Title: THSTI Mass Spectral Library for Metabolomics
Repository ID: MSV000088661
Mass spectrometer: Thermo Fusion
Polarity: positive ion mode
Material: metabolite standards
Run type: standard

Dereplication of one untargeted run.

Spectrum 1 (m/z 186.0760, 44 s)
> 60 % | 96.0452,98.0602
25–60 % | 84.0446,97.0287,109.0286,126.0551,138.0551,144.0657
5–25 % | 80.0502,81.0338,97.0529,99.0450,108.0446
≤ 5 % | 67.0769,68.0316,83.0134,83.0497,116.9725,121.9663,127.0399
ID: Ion formula C8H12NO4+; adduct and structure open. Class: Organooxygen compounds.
Fragment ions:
- 144.0657 = C6H10NO3+ loss of C2H2O
- 138.0551 = C7H8NO2+ loss of CH4O2
- 127.0399 = C6H7O3+ loss of C2H5NO
- 126.0551 = C6H8NO2+ loss of C2H4O2
- 109.0286 = C6H5O2+ loss of C2H7NO2
- 108.0446 = C6H6NO+ loss of C2H6O3
- 99.0450 = C5H7O2+ loss of C3H5NO2
- 98.0602 = C5H8NO+ loss of C3H4O3
- 97.0287 = C5H5O2+ loss of C3H7NO2
- 96.0452 = C5H6NO+ loss of C3H6O3
- 84.0446 = C4H6NO+
- 81.0338 = C5H5O+
- 80.0502 = C5H6N+

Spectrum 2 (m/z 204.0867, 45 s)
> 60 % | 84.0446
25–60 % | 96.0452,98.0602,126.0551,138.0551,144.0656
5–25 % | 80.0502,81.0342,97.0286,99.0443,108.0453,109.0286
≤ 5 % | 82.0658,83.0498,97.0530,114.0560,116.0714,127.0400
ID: Ion formula C8H14NO5+; adduct and structure open. Class: Organooxygen compounds.
Fragment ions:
- 144.0656 = C6H10NO3+ loss of C2H4O2
- 138.0551 = C7H8NO2+ loss of CH6O3
- 126.0551 = C6H8NO2+ loss of C2H6O3
- 109.0286 = C6H5O2+ loss of C2H9NO3
- 108.0453 = C6H6NO+ loss of C2H8O4
- 99.0443 = C5H7O2+
- 98.0602 = C5H8NO+
- 97.0286 = C5H5O2+
- 96.0452 = C5H6NO+
- 84.0446 = C4H6NO+
- 81.0342 = C5H5O+
- 80.0502 = C5H6N+

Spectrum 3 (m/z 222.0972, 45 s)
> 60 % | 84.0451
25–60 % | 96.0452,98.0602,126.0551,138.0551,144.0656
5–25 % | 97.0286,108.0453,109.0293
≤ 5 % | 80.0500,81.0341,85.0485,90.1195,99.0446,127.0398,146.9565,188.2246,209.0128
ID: C8H16NO6+; most likely C8H15NO6 as [M+H]+. No structure assigned. Class: Organooxygen compounds.
Fragment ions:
- 144.0656 = C6H10NO3+ loss of C2H6O3
- 138.0551 = C7H8NO2+ loss of CH8O4
- 126.0551 = C6H8NO2+ loss of C2H8O4
- 109.0293 = C6H5O2+
- 108.0453 = C6H6NO+
- 98.0602 = C5H8NO+
- 97.0286 = C5H5O2+
- 96.0452 = C5H6NO+
- 84.0451 = C4H6NO+
Ranked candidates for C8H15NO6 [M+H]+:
- N-acetylglucosamine, CC(=O)NC1C(O)OC(CO)C(O)C1O (38%)
- N-Acetyl-D-Mannosamine, CC(=O)NC(C=O)C(O)C(O)C(O)CO (11%)
- CC(=O)NC(C(=O)C(O)CO)C(O)CO (4%)
- not listed (47%)

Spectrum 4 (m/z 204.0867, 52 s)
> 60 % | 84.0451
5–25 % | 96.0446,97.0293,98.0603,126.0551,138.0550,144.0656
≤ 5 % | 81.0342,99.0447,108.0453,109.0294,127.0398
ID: Ion formula C8H14NO5+; adduct and structure open. Class: Organooxygen compounds.
Fragment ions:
- 144.0656 = C6H10NO3+ loss of C2H4O2
- 138.0550 = C7H8NO2+ loss of CH6O3
- 126.0551 = C6H8NO2+ loss of C2H6O3
- 98.0603 = C5H8NO+
- 97.0293 = C5H5O2+
- 96.0446 = C5H6NO+
- 84.0451 = C4H6NO+

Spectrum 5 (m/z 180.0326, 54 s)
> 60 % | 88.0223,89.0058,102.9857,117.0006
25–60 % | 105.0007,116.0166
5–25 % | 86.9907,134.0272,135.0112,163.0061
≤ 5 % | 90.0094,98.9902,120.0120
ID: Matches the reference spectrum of S-carboxymethyl-l-cysteine. Formula C5H9NO4S, ion [M+H]+, structure NC(CSCC(=O)O)C(=O)O. Compound class: Organic acids and derivatives > Carboxylic acids and derivatives.
Fragment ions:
- 163.0061 = C5H7O4S+ loss of NH3
- 135.0112 = C4H7O3S+ loss of CH3NO
- 134.0272 = C4H8NO2S+ loss of CH2O2
- 117.0006 = C4H5O2S+ loss of CH5NO2
- 116.0166 = C4H6NOS+ loss of CH2O2 + H2O
- 105.0007 = C3H5O2S+ loss of C2H5NO2
- 102.9857 = C3H3O2S+ loss of C2H7NO2
- 89.0058 = C3H5OS+ loss of C2H5NO3
- 88.0223 = C3H6NS+ loss of C2H4O4
- 86.9907 = C3H3OS+ loss of C2H7NO3

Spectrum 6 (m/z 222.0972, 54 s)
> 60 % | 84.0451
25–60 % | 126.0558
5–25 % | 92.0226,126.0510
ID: Ion formula C8H16NO6+; adduct and structure open.
Fragment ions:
- 126.0558 = C6H8NO2+ loss of C2H8O4
- 84.0451 = C4H6NO+
Ranked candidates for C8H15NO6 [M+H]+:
- NC(=O)CC1OC(CO)C(O)C(O)C1O (13%)
- 2-amino-5-(2,3-dihydroxypropoxy)-5-oxopentanoic acid, NC(CCC(=O)OCC(O)CO)C(=O)O (in silico) (7%)
- N-acetylglucosamine, CC(=O)NC1C(O)OC(CO)C(O)C1O (7%)
- N-Acetyl-D-Mannosamine, CC(=O)NC(C=O)C(O)C(O)C(O)CO (6%)
- not listed (67%)

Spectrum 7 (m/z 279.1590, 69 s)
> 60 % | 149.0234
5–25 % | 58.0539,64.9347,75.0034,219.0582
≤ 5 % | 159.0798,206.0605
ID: C16H23O4+; most likely C16H22O4 as [M+H]+. No structure assigned. Class: Benzene and substituted derivatives.
Fragment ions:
- 149.0234 = C8H5O3+
Ranked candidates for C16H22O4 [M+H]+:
- Dibutyl phthalate, CCCCOC(=O)c1ccccc1C(=O)OCCCC (30%)
- Diisobutyl phthalate, CC(C)COC(=O)c1ccccc1C(=O)OCC(C)C (7%)
- Octyl hydrogen phthalate, CCCCCCCCOC(=O)c1ccccc1C(=O)O (6%)
- 2-Methyl butyl propyl phthalate, CCCOC(=O)c1ccccc1C(=O)OCC(C)CC (3%)
- not listed (54%)

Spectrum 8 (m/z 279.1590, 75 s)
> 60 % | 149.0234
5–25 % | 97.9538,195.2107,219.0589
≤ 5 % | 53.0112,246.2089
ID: C16H23O4+; most likely C16H22O4 as [M+H]+. No structure assigned. Class: Benzene and substituted derivatives.
Fragment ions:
- 149.0234 = C8H5O3+
Ranked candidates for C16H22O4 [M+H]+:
- Diisobutyl phthalate, CC(C)COC(=O)c1ccccc1C(=O)OCC(C)C (23%)
- Octyl hydrogen phthalate, CCCCCCCCOC(=O)c1ccccc1C(=O)O (7%)
- Dibutyl phthalate, CCCCOC(=O)c1ccccc1C(=O)OCCCC (7%)
- not listed (63%)

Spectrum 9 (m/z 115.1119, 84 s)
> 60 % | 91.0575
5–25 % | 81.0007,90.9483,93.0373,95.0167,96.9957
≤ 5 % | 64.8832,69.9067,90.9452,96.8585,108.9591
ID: No annotation.

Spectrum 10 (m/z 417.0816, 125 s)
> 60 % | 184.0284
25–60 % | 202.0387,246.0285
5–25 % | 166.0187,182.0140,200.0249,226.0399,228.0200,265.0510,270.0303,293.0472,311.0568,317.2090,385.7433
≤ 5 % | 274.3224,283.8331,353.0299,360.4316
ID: Unknown.

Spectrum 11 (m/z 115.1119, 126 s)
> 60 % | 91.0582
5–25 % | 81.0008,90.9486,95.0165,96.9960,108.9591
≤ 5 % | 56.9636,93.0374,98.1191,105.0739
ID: Not annotated.

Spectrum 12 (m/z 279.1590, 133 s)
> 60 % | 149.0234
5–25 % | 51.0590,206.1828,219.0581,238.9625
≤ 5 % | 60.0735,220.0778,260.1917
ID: C16H23O4+; most likely C16H22O4 as [M+H]+. No structure assigned. Class: Benzene and substituted derivatives.
Fragment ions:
- 149.0234 = C8H5O3+
Ranked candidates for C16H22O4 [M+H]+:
- Diisobutyl phthalate, CC(C)COC(=O)c1ccccc1C(=O)OCC(C)C (30%)
- Octyl hydrogen phthalate, CCCCCCCCOC(=O)c1ccccc1C(=O)O (7%)
- Dibutyl phthalate, CCCCOC(=O)c1ccccc1C(=O)OCCCC (6%)
- 2-Methyl butyl propyl phthalate, CCCOC(=O)c1ccccc1C(=O)OCC(C)CC (3%)
- not listed (54%)

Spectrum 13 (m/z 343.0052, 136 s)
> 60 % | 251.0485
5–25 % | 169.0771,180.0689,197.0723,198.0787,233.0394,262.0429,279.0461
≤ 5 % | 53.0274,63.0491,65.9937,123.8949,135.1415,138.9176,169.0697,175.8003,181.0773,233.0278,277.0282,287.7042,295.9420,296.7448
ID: Not annotated.

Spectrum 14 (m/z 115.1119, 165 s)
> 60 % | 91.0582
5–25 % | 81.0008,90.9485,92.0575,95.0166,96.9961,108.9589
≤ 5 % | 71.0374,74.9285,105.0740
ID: Not annotated.

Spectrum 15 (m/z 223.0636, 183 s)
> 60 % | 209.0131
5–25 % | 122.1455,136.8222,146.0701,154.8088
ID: Unknown.

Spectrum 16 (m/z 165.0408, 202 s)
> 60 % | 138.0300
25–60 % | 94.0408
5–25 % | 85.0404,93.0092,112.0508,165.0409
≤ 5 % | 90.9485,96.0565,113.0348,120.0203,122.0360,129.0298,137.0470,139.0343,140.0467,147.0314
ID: Neutral formula C6H4N4O2 ([M+H]+); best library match Lumazine, SMILES Oc1nc(O)c2nccnc2n1. (Pteridines and derivatives).
Fragment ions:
- 165.0409 = C6H5N4O2+ (precursor)
- 138.0300 = C5H4N3O2+ loss of HCN
- 122.0360 = C5H4N3O+ loss of HNCO
- 94.0408 = C4H4N3+ loss of C2HNO2
- 93.0092 = C4HN2O+ loss of C2H4N2O

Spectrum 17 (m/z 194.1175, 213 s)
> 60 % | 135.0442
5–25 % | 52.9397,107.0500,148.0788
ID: Ion formula C11H16NO2+; adduct and structure open.
Fragment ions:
- 135.0442 = C8H7O2+ loss of C3H9N
- 107.0500 = C7H7O+ loss of C4H9NO

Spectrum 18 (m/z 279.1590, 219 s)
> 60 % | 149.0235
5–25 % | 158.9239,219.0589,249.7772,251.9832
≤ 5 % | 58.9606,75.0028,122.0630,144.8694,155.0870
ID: C16H23O4+; most likely C16H22O4 as [M+H]+. No structure assigned. Class: Benzene and substituted derivatives.
Fragment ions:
- 149.0235 = C8H5O3+
Ranked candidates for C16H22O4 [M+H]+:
- Diisobutyl phthalate, CC(C)COC(=O)c1ccccc1C(=O)OCC(C)C (30%)
- Octyl hydrogen phthalate, CCCCCCCCOC(=O)c1ccccc1C(=O)O (7%)
- Dibutyl phthalate, CCCCOC(=O)c1ccccc1C(=O)OCCCC (7%)
- 2-Methyl butyl propyl phthalate, CCCOC(=O)c1ccccc1C(=O)OCC(C)CC (3%)
- not listed (53%)

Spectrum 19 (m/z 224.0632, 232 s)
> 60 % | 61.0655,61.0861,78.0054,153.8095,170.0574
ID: Unknown.

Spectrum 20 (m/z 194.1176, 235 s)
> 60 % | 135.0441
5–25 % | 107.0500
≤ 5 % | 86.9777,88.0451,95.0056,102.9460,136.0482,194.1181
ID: Ion formula C11H16NO2+; adduct and structure open.
Fragment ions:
- 194.1181 = C11H16NO2+ (precursor)
- 135.0441 = C8H7O2+ loss of C3H9N
- 107.0500 = C7H7O+ loss of C4H9NO

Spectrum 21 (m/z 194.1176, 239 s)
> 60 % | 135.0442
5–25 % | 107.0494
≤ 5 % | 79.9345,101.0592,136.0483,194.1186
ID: Ion formula C11H16NO2+; adduct and structure open.
Fragment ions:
- 194.1186 = C11H16NO2+ (precursor)
- 135.0442 = C8H7O2+ loss of C3H9N
- 107.0494 = C7H7O+ loss of C4H9NO

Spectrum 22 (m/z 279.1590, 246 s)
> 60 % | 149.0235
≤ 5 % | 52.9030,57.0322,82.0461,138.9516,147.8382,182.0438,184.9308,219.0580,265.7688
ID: C16H23O4+; most likely C16H22O4 as [M+H]+. No structure assigned. Class: Benzene and substituted derivatives.
Fragment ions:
- 149.0235 = C8H5O3+
Ranked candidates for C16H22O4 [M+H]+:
- Octyl hydrogen phthalate, CCCCCCCCOC(=O)c1ccccc1C(=O)O (28%)
- Dibutyl phthalate, CCCCOC(=O)c1ccccc1C(=O)OCCCC (6%)
- Diisobutyl phthalate, CC(C)COC(=O)c1ccccc1C(=O)OCC(C)C (6%)
- 2-Methyl butyl propyl phthalate, CCCOC(=O)c1ccccc1C(=O)OCC(C)CC (3%)
- not listed (57%)
